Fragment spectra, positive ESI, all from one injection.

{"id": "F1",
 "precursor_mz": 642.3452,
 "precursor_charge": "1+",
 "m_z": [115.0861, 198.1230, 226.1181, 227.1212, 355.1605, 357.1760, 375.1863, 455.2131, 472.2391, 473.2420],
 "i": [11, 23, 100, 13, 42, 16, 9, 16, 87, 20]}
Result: Ion C28H48N7O10+, likely [M+H]+ of C28H47N7O10; structure open. Class: Polypeptides. (p = 0.97). Retention 250 s.
Candidates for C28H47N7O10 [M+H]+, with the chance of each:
- CCC(C)C(NC(=O)CN)C(=O)N1CCCC1C(=O)NC(CCC(N)=O)C(=O)NC(CCC(=O)O)C(=O)NC(C(=O)O)C(C)C (in silico) 0.10
- not listed 0.90

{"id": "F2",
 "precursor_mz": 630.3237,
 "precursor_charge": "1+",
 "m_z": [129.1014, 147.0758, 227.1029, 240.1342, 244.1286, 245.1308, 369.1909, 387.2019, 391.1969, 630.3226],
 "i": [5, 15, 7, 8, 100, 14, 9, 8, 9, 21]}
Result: Ion C30H44N7O8+, likely [M+H]+ of C30H43N7O8; structure open. Class: Polypeptides. (p = 0.94). Retention 240 s.
Candidates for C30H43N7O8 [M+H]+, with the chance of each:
- NCCCCC(NC(=O)C1CCC(=O)N1)C(=O)NC(Cc1ccccc1)C(=O)N1CCCC1C(=O)NC(CCC(N)=O)C(=O)O (in silico) 0.23
- not listed 0.77

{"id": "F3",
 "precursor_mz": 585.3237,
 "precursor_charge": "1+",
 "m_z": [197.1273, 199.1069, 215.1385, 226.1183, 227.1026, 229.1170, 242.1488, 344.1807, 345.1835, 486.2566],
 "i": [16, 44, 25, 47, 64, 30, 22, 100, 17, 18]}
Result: Ion C26H45N6O9+, likely [M+H]+ of C26H44N6O9; structure open. (p = 0.98). Retention 244 s.

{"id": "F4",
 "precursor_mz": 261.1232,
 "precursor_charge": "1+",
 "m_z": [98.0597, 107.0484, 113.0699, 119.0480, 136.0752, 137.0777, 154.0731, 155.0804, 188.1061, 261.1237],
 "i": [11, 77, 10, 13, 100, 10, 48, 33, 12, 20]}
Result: [M+H]+, C14H16N2O3, O=C1C(Cc2ccc(O)cc2)N=C(O)C2CCCN12, cyclo(tyrosyl-prolyl) [level 2]. Compound class: Organic acids and derivatives / Carboxylic acids and derivatives. Retention 260 s.

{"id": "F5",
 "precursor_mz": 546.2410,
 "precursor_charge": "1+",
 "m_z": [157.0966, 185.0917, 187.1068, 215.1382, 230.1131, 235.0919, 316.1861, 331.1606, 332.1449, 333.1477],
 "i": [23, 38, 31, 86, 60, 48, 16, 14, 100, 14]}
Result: Ion C22H36N5O11+, likely [M+H]+ of C22H35N5O11; structure open. Class: Polypeptides. (p = 0.97). Retention 212 s.
Candidates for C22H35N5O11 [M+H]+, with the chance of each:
- CC(C)C(NC(=O)C(N)CC(=O)O)C(=O)N1CCCC1C(=O)NC(CO)C(=O)NC(CCC(=O)O)C(=O)O (in silico) 0.10
- CC(C)C(N)C(=O)NC(CC(=O)O)C(=O)N1CCCC1C(=O)NC(CO)C(=O)NC(CCC(=O)O)C(=O)O (in silico) 0.03
- not listed 0.87

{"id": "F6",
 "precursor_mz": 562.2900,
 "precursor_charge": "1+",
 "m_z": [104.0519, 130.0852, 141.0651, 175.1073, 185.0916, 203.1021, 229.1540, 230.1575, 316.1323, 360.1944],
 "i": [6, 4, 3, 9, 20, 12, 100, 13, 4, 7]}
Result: Ion C24H44N5O8S+, likely [M+H]+ of C24H43N5O8S; structure open. (p = 0.91). Retention 263 s.

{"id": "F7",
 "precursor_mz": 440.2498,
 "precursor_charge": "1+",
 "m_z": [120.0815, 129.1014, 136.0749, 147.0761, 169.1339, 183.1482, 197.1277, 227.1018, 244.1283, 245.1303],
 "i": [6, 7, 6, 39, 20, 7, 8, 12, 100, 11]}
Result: Ion C20H34N5O6+, likely [M+H]+ of C20H33N5O6; structure open. (p = 0.95). Retention 257 s.
Candidates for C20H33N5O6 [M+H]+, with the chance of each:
- CC(C)C(NC(=O)C1CCCN1)C(=O)N1CCCC1C(=O)NC(CCC(N)=O)C(=O)O (in silico) 0.16
- not listed 0.84

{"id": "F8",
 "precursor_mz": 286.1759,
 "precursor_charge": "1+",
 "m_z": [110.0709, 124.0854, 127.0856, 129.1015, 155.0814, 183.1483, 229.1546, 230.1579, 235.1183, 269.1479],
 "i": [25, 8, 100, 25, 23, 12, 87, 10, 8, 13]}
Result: Ion C13H24N3O4+, likely [M+H]+ of C13H23N3O4; structure open. (p = 0.98). Retention 213 s.
Candidates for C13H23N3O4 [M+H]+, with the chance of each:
- Gly-Pro-Ile, CCC(C)C(NC(=O)C1CCCN1C(=O)CN)C(=O)O 0.14
- Gly-Pro-Leu, CC(C)CC(NC(=O)C1CCCN1C(=O)CN)C(=O)O 0.08
- not listed 0.78

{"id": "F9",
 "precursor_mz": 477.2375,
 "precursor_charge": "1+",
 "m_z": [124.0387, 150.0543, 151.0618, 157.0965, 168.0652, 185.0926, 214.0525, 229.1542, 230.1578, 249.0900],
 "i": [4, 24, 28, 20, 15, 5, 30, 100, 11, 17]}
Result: Ion C20H37N4O7S+, likely [M+H]+ of C20H36N4O7S; structure open. Class: Polypeptides. (p = 0.92). Retention 228 s.
Candidates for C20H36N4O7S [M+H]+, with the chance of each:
- CCC(C)C(NC(=O)C1CCCN1C(=O)C(CCS(C)=O)NC(=O)C(N)C(C)O)C(=O)O (in silico) 0.08
- CC(C)CC(NC(=O)C1CCCN1C(=O)C(CCS(C)=O)NC(=O)C(N)C(C)O)C(=O)O (in silico) 0.03
- not listed 0.89

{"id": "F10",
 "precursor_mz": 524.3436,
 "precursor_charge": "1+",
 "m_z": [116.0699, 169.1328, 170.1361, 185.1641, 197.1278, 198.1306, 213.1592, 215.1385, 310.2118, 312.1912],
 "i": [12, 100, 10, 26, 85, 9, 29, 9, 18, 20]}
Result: Ion C26H46N5O6+, likely [M+H]+ of C26H45N5O6; structure open. Class: Polypeptides. (p = 1.00). Retention 272 s.
Candidates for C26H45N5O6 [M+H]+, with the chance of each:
- CC(C)CC(NC(=O)C(N)C(C)C)C(=O)N1CCCC1C(=O)NC(C(=O)N1CCCC1C(=O)O)C(C)C 0.45
- CCC(C)C(NC(=O)C(N)C(C)C)C(=O)N1CCCC1C(=O)NC(C(=O)N1CCCC1C(=O)O)C(C)C (in silico) 0.05
- not listed 0.50

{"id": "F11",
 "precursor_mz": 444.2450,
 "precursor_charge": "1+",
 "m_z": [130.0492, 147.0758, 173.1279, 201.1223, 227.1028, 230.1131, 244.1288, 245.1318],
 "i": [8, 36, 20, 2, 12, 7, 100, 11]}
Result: Ion C19H34N5O7+, likely [M+H]+ of C19H33N5O7; structure open. (p = 1.00). Retention 207 s.
Candidates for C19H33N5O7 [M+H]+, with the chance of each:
- CCC(C)C(NC(=O)C(N)CO)C(=O)N1CCCC1C(=O)NC(CCC(N)=O)C(=O)O (in silico) 0.13
- CC(C)CC(NC(=O)C(N)CO)C(=O)N1CCCC1C(=O)NC(CCC(N)=O)C(=O)O (in silico) 0.06
- not listed 0.81

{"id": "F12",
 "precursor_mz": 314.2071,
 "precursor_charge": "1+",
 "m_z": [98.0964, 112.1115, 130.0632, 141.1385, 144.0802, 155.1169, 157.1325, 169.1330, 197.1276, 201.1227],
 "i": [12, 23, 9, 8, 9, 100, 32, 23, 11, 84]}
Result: Ion C15H28N3O4+, likely [M+H]+ of C15H27N3O4; structure open. (p = 0.75). Retention 257 s.

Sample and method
Species: Staphylococcus aureus
Mass spectrometer: maXis
Study design: Cutibacterium acnes and Staphylococcus aureus skin bacteria were grown alone and together in BHI medium under anaerobic conditions for several days. Culture supernatants were profiled by LC-MS/MS to find metabolites changed by coculture, alongside medium and analysis blanks.
Time: day 8
Extract: methanol-water (4:1)
Material: culture supernatant
Treatment: monoculture
Strain: JE2
Medium: BHI broth, anaerobic
Data set: C.acnes and S.aureus BHI coculture
Repository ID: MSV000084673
